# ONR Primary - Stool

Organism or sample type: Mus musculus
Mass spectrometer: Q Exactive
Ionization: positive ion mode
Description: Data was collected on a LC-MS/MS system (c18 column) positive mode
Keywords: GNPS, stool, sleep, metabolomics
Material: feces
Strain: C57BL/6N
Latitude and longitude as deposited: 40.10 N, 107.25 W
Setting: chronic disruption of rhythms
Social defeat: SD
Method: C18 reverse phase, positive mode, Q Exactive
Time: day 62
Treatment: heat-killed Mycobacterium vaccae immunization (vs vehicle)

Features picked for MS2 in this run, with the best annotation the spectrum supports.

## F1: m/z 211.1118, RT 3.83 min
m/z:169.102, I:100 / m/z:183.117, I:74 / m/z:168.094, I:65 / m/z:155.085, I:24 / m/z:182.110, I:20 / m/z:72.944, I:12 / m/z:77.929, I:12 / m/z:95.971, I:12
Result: Ion formula C15H15O+; adduct and structure open. Estimated probability 1.00.

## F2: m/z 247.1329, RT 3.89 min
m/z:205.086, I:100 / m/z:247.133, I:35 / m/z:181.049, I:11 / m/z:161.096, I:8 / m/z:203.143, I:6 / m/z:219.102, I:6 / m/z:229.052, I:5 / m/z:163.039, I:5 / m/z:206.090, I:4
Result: Ion formula C15H19O3+; adduct and structure open. Estimated probability 1.00.

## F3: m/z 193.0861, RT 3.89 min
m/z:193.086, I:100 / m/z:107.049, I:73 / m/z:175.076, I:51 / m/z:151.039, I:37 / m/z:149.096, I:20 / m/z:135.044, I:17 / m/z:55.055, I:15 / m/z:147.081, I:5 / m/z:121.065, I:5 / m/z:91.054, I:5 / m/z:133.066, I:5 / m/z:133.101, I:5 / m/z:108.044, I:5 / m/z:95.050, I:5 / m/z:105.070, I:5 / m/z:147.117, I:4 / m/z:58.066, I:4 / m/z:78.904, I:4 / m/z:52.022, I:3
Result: Ion formula C11H13O3+; adduct and structure open. Estimated probability 1.00.

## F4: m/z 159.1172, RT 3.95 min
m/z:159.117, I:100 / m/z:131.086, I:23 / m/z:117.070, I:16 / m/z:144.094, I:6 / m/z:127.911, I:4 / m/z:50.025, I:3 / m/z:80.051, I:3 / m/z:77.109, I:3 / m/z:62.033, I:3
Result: Ion formula C12H15+; adduct and structure open. Estimated probability 0.99.

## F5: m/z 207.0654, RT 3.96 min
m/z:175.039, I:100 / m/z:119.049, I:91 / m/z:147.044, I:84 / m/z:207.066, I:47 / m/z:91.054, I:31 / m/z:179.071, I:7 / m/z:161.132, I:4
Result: Neutral formula C11H12O5 ([M+H-H2O]+); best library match Sinapic acid, SMILES COc1cc(C=CC(=O)O)cc(OC)c1O. No standard was run, so an isomer is possible.
